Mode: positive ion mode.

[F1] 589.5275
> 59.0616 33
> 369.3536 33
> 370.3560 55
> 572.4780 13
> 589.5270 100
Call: The ion is C37H69N2O3+. Another ion of the same compound would help confirm this. Confidence 0.94. Elutes at 8.3 min.
Peak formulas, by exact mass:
- m/z 59.0616 C2H7N2+
- m/z 369.3536 C27H45+
- m/z 589.5270 C37H69N2O3+ precursor

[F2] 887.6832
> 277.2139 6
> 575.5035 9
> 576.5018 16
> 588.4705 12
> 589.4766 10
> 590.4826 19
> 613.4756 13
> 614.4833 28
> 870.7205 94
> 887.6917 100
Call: Unknown. Elutes at 9.3 min.

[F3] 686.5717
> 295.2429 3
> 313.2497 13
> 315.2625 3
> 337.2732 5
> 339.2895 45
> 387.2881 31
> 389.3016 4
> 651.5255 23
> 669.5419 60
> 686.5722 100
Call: Likely formula C43H72O5 ([M+NH4]+, ion C43H76NO5+). Class: Glycerolipids. Confidence 0.98. Elutes at 7.7 min.
Peak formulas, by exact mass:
- m/z 295.2429 C22H31+
- m/z 337.2732 C21H37O3+
- m/z 339.2895 C21H39O3+
- m/z 387.2881 C25H39O3+
- m/z 669.5419 C43H73O5+ (loss of NH3)
- m/z 686.5722 C43H76NO5+ precursor

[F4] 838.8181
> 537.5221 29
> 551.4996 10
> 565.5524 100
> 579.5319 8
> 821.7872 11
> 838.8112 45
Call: Tentative composition C53H108NO5+. Elutes at 11.2 min.
Peak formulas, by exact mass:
- m/z 537.5221 C35H69O3+
- m/z 565.5524 C37H73O3+

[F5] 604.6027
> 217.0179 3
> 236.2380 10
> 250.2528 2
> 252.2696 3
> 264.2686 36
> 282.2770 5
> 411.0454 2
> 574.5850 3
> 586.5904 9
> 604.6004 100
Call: The ion is C40H78NO2+. Class: Sphingolipids. Confidence 0.99. Elutes at 8.6 min.
Peak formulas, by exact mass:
- m/z 236.2380 C16H30N+
- m/z 250.2528 C17H32N+
- m/z 252.2696 C17H34N+
- m/z 264.2686 C18H34N+
- m/z 586.5904 C40H76NO+ (loss of H2O)
- m/z 604.6004 C40H78NO2+ precursor

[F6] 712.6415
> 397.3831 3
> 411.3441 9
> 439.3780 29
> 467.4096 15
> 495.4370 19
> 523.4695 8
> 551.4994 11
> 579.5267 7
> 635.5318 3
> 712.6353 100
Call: Precursor ion composition C43H86NO6+; no structure assigned. Elutes at 9.5 min.
Peak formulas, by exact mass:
- m/z 439.3780 C27H51O4+
- m/z 467.4096 C29H55O4+
- m/z 523.4695 C33H63O4+

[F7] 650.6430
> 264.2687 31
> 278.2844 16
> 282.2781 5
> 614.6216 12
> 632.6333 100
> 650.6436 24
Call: Level 3: Cer 42:1;O2 | C42H83NO3 | [M+H]+. Only the total of carbons and double bonds is known. Elutes at 8.9 min.
Peak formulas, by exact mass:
- m/z 264.2687 C18H34N+
- m/z 278.2844 C19H36N+
- m/z 282.2781 C18H36NO+
- m/z 614.6216 C42H80NO+ (loss of 2 H2O)
- m/z 632.6333 C42H82NO2+ (loss of H2O)
- m/z 650.6436 C42H84NO3+ precursor

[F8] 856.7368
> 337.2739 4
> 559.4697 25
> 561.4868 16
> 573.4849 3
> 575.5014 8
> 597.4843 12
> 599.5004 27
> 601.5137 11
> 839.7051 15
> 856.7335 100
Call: The ion is C54H98NO6+. Class: Glycerolipids. Confidence 1.00. Elutes at 10.0 min.
Peak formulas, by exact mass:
- m/z 337.2739 C21H37O3+
- m/z 559.4697 C36H63O4+
- m/z 561.4868 C36H65O4+
- m/z 573.4849 C37H65O4+
- m/z 575.5014 C37H67O4+
- m/z 599.5004 C39H67O4+
- m/z 856.7335 C54H98NO6+ precursor

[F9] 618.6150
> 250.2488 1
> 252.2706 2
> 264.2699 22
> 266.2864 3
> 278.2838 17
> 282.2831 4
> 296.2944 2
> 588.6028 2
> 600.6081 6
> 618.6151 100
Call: The ion is C41H80NO2+. Class: Sphingolipids. Confidence 0.99. Elutes at 8.7 min.
Peak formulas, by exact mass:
- m/z 252.2706 C17H34N+
- m/z 264.2699 C18H34N+
- m/z 266.2864 C18H36N+
- m/z 278.2838 C19H36N+
- m/z 296.2944 C19H38NO+
- m/z 600.6081 C41H78NO+ (loss of H2O)
- m/z 618.6151 C41H80NO2+ precursor

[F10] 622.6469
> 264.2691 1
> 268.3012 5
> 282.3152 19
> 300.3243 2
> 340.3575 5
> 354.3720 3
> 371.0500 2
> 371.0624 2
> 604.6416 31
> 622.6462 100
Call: Likely formula C41H83NO2 ([M+H]+, ion C41H84NO2+). Confidence 0.97. Elutes at 9.1 min.
Structure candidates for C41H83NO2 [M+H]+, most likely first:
- CCCCCCCCCCCCCCCCCCCCCCC(=O)NC(C)C(O)CCCCCCCCCCCCCCC (in silico), p=0.11
- other, p=0.89
Peak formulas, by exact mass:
- m/z 264.2691 C18H34N+
- m/z 268.3012 C18H38N+
- m/z 282.3152 C19H40N+
- m/z 340.3575 C22H46NO+
- m/z 354.3720 C23H48NO+
- m/z 604.6416 C41H82NO+ (loss of H2O)
- m/z 622.6462 C41H84NO2+ precursor

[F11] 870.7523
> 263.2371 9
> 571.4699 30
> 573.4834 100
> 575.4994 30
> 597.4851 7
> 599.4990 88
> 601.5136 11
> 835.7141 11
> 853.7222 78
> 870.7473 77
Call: Precursor ion composition C55H100NO6+; no structure assigned. Elutes at 10.0 min.
Peak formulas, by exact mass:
- m/z 263.2371 C18H31O+
- m/z 571.4699 C37H63O4+
- m/z 597.4851 C39H65O4+
- m/z 835.7141 C55H95O5+ (loss of H2O + NH3)
- m/z 870.7473 C55H100NO6+ precursor

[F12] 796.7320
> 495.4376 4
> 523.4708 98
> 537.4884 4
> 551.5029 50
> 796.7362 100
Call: Likely formula C49H94O6 ([M+NH4]+, ion C49H98NO6+). Class: Glycerolipids. Confidence 0.97. Elutes at 10.4 min.
Peak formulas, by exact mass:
- m/z 523.4708 C33H63O4+
- m/z 537.4884 C34H65O4+
- m/z 551.5029 C35H67O4+
- m/z 796.7362 C49H98NO6+ precursor

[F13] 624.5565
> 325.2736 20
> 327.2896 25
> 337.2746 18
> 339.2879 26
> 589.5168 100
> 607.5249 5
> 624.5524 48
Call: diacylglycerol; DG 35:2; C38H70O5; [M+NH4]+. Elutes at 7.9 min.
Peak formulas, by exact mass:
- m/z 325.2736 C20H37O3+
- m/z 327.2896 C20H39O3+
- m/z 337.2746 C21H37O3+
- m/z 339.2879 C21H39O3+
- m/z 589.5168 C38H69O4+ (loss of H2O + NH3)
- m/z 624.5524 C38H74NO5+ precursor

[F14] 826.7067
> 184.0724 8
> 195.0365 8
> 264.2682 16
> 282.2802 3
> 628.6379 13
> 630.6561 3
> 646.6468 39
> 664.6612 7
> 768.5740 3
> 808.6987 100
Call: Likely formula C49H95NO8 ([M+H]+, ion C49H96NO8+). Class: Sphingolipids. Confidence 0.99. Elutes at 8.7 min.
Peak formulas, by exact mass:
- m/z 264.2682 C18H34N+
- m/z 628.6379 C43H82NO+
- m/z 646.6468 C43H84NO2+
- m/z 664.6612 C43H86NO3+
- m/z 808.6987 C49H94NO7+ (loss of H2O)

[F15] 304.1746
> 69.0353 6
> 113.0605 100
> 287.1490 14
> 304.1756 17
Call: The ion is C14H26NO6+. Class: Carboxylic acids and derivatives. Confidence 1.00. Elutes at 19.9 min.
Peak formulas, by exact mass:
- m/z 113.0605 C6H9O2+
- m/z 287.1490 C14H23O6+ (loss of NH3)
- m/z 304.1756 C14H26NO6+ precursor

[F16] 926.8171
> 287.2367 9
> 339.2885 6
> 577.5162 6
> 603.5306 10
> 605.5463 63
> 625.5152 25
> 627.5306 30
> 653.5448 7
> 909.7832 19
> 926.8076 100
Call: Level 4: C59H108NO6+. Elutes at 10.6 min.
Peak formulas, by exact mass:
- m/z 287.2367 C20H31O+
- m/z 339.2885 C21H39O3+
- m/z 577.5162 C37H69O4+

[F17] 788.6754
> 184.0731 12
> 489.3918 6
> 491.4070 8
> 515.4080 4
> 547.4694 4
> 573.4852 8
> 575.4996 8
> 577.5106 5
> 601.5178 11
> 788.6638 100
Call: Precursor ion composition C49H90NO6+; no structure assigned. Elutes at 9.5 min.
Peak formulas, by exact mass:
- m/z 184.0731 C9H12O4+•
- m/z 489.3918 C31H53O4+
- m/z 491.4070 C31H55O4+
- m/z 515.4080 C33H55O4+
- m/z 547.4694 C35H63O4+
- m/z 573.4852 C37H65O4+
- m/z 577.5106 C36H67NO4+•
- m/z 601.5178 C39H69O4+

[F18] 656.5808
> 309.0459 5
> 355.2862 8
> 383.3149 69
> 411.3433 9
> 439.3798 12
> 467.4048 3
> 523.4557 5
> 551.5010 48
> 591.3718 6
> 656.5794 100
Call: Likely formula C39H74O6 ([M+NH4]+, ion C39H78NO6+). Class: Glycerolipids. Confidence 0.95. Elutes at 8.9 min.
Peak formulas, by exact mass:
- m/z 355.2862 C21H39O4+
- m/z 383.3149 C23H43O4+
- m/z 439.3798 C27H51O4+
- m/z 551.5010 C35H67O4+
- m/z 656.5794 C39H78NO6+ precursor

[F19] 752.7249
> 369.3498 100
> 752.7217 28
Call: cholesteryl ester; CE 24:1; C51H90O2; [M+NH4]+. Elutes at 12.1 min.
Peak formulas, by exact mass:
- m/z 369.3498 C27H45+
- m/z 752.7217 C51H94NO2+ precursor

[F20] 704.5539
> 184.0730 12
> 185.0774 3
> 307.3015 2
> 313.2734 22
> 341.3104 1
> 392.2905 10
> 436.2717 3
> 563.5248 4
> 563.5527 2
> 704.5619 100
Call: [M+H]+ of PC O-31:1, C39H78NO7P (rule-based lipid annotation). Elutes at 7.7 min.
Peak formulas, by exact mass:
- m/z 184.0730 C5H15NO4P+
- m/z 307.3015 C21H39O+
- m/z 313.2734 C19H37O3+
- m/z 392.2905 C20H43NO4P+
- m/z 704.5619 C39H79NO7P+ precursor

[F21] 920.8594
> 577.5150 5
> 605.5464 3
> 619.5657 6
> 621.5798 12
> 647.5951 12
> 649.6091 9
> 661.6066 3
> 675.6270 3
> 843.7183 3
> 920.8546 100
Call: The ion is best explained as C58H114NO6+. Elutes at 11.2 min.
Peak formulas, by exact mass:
- m/z 619.5657 C40H75O4+
- m/z 621.5798 C40H77O4+
- m/z 647.5951 C42H79O4+
- m/z 675.6270 C44H83O4+

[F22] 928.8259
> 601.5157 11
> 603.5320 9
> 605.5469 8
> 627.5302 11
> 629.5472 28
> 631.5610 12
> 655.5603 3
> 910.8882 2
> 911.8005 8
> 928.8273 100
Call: Level 4: C59H110NO6+. Elutes at 10.8 min.
Peak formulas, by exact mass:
- m/z 603.5320 C39H71O4+
- m/z 629.5472 C41H73O4+
- m/z 928.8273 C59H110NO6+ precursor

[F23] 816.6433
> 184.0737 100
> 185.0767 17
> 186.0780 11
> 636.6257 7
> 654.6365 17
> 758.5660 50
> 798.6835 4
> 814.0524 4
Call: phosphatidylcholine; PC 38:1; C46H90NO8P; [M+H]+. Elutes at 7.9 min.
Peak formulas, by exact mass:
- m/z 184.0737 C5H15NO4P+
- m/z 758.5660 C42H81NO8P+ (loss of C4H10)

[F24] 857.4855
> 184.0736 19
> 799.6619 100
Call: Unassigned. Elutes at 7.8 min.

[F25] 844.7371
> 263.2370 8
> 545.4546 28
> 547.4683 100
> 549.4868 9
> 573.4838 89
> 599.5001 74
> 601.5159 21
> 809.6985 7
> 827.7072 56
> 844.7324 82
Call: Level 4: C53H98NO6+. Elutes at 10.0 min.
Peak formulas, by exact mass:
- m/z 263.2370 C18H31O+
- m/z 545.4546 C35H61O4+
- m/z 549.4868 C35H65O4+
- m/z 601.5159 C39H69O4+
- m/z 809.6985 C53H93O5+ (loss of H2O + NH3)
- m/z 844.7324 C53H98NO6+ precursor

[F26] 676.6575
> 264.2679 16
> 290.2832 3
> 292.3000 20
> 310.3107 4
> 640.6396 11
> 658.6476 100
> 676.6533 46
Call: The ion is C44H86NO3+. Class: Sphingolipids. Confidence 0.99. Elutes at 9.0 min.
Peak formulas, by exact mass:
- m/z 264.2679 C18H34N+
- m/z 292.3000 C20H38N+
- m/z 640.6396 C44H82NO+ (loss of 2 H2O)
- m/z 658.6476 C44H84NO2+ (loss of H2O)

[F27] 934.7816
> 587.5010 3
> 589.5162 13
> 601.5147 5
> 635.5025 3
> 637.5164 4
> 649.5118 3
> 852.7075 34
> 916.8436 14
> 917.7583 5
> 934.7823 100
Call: The ion is C60H104NO6+. Class: Glycerolipids. Confidence 0.99. Elutes at 10.2 min.
Peak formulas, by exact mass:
- m/z 587.5010 C38H67O4+
- m/z 589.5162 C38H69O4+
- m/z 635.5025 C42H67O4+
- m/z 637.5164 C42H69O4+
- m/z 852.7075 C54H94NO6+ (loss of C6H10)
- m/z 917.7583 C60H101O6+ (loss of NH3)
- m/z 934.7823 C60H104NO6+ precursor

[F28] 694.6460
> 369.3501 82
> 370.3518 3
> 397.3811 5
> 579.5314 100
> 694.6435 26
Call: Fragments are those of a cholesteryl ester. Mass fits CE 20:2, C47H80O2, as [M+NH4]+. Elutes at 11.1 min.
Peak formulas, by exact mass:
- m/z 369.3501 C27H45+
- m/z 397.3811 C29H49+
- m/z 694.6435 C47H84NO2+ precursor

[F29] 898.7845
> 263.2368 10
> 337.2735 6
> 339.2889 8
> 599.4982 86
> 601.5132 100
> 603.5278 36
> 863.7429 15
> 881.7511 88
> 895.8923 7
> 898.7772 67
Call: Level 4: C57H104NO6+. Elutes at 10.3 min.
Peak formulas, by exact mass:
- m/z 263.2368 C18H31O+
- m/z 337.2735 C21H37O3+
- m/z 339.2889 C21H39O3+
- m/z 898.7772 C57H104NO6+ precursor

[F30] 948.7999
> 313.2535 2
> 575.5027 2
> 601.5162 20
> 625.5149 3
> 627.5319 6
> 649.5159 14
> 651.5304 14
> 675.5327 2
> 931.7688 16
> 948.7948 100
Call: Level 4: C61H106NO6+. Elutes at 10.3 min.
Peak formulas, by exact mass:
- m/z 313.2535 C22H33O+
- m/z 575.5027 C37H67O4+
- m/z 601.5162 C39H69O4+
- m/z 627.5319 C41H71O4+
- m/z 649.5159 C43H69O4+
- m/z 675.5327 C45H71O4+
- m/z 948.7948 C61H106NO6+ precursor

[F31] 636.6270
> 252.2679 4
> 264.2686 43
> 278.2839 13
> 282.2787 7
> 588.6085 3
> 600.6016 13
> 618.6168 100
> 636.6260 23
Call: ceramide; Cer 41:1;O2; C41H81NO3; [M+H]+. Elutes at 8.7 min.
Peak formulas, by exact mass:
- m/z 264.2686 C18H34N+
- m/z 278.2839 C19H36N+
- m/z 282.2787 C18H36NO+
- m/z 618.6168 C41H80NO2+ (loss of H2O)
- m/z 636.6260 C41H82NO3+ precursor

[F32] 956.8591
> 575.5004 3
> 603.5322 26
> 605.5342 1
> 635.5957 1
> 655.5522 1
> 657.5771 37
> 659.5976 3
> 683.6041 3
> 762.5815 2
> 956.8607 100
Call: Level 3: TG 58:4 | C61H110O6 | [M+NH4]+. Elutes at 11.2 min.
Peak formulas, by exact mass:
- m/z 575.5004 C37H67O4+
- m/z 603.5322 C39H71O4+
- m/z 659.5976 C43H79O4+
- m/z 956.8607 C61H114NO6+ precursor

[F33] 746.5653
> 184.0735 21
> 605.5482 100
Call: The ion is C41H81NO8P+. Class: Glycerophospholipids. Confidence 0.95. Elutes at 7.5 min.
Peak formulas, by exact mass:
- m/z 184.0735 C5H15NO4P+
- m/z 605.5482 C39H73O4+

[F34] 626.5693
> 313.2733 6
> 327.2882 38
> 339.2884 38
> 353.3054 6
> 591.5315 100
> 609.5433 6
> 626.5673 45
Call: [M+NH4]+ of DG 17:0_18:1, C38H72O5 (rule-based lipid annotation). Elutes at 8.3 min.
Peak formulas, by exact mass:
- m/z 313.2733 C19H37O3+
- m/z 327.2882 C20H39O3+
- m/z 339.2884 C21H39O3+
- m/z 353.3054 C22H41O3+
- m/z 591.5315 C38H71O4+ (loss of H2O + NH3)
- m/z 609.5433 C38H73O5+ (loss of NH3)
- m/z 626.5673 C38H76NO5+ precursor

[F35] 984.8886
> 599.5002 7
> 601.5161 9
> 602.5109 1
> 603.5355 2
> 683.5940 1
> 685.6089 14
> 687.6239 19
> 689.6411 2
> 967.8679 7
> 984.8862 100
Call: Lipid: TG 60:4 (C63H114O6, [M+NH4]+). Elutes at 11.2 min.
Peak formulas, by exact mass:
- m/z 599.5002 C39H67O4+
- m/z 601.5161 C39H69O4+
- m/z 603.5355 C39H71O4+
- m/z 683.5940 C45H79O4+
- m/z 689.6411 C45H85O4+
- m/z 967.8679 C63H115O6+ (loss of NH3)
- m/z 984.8862 C63H118NO6+ precursor

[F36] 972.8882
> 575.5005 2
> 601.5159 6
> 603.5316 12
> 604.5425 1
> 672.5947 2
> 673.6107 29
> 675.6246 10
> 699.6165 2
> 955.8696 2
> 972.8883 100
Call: triacylglycerol; TG 59:3; C62H114O6; [M+NH4]+. Elutes at 11.3 min.
Peak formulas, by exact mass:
- m/z 575.5005 C37H67O4+
- m/z 601.5159 C39H69O4+
- m/z 603.5316 C39H71O4+
- m/z 672.5947 C43H78NO4+
- m/z 673.6107 C44H81O4+
- m/z 955.8696 C62H115O6+ (loss of NH3)
- m/z 972.8883 C62H118NO6+ precursor

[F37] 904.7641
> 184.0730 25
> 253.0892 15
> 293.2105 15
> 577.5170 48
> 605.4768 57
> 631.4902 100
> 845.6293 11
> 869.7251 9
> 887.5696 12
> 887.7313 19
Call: Tentative: TG 52:4;O2 (C55H98O8, [M+NH4]+). Belongs to triacylglycerol. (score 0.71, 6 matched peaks). Elutes at 9.1 min.
Peak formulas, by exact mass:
- m/z 184.0730 C9H12O4+•
- m/z 293.2105 C18H29O3+
- m/z 577.5170 C37H69O4+
- m/z 605.4768 C37H65O6+
- m/z 631.4902 C39H67O6+
- m/z 887.7313 C55H99O8+ (loss of NH3)

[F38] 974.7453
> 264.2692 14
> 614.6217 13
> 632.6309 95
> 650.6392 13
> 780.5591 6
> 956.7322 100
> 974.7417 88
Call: [M+H]+ of C54H103NO13. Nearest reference: Hex2Cer 18:1;O2/24:0; the fit is partial. (dihexosylceramide). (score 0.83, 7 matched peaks). Elutes at 8.2 min.
Peak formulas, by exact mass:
- m/z 264.2692 C18H34N+
- m/z 614.6217 C42H80NO+
- m/z 632.6309 C42H82NO2+
- m/z 974.7417 C54H104NO13+ precursor

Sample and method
Species: Homo sapiens
Sample metadata: material: blood plasma; time: baseline before first ECT; clinical group: treatment-resistant depression; method: QTOF positive mode; treatment: electroconvulsive therapy
Dataset: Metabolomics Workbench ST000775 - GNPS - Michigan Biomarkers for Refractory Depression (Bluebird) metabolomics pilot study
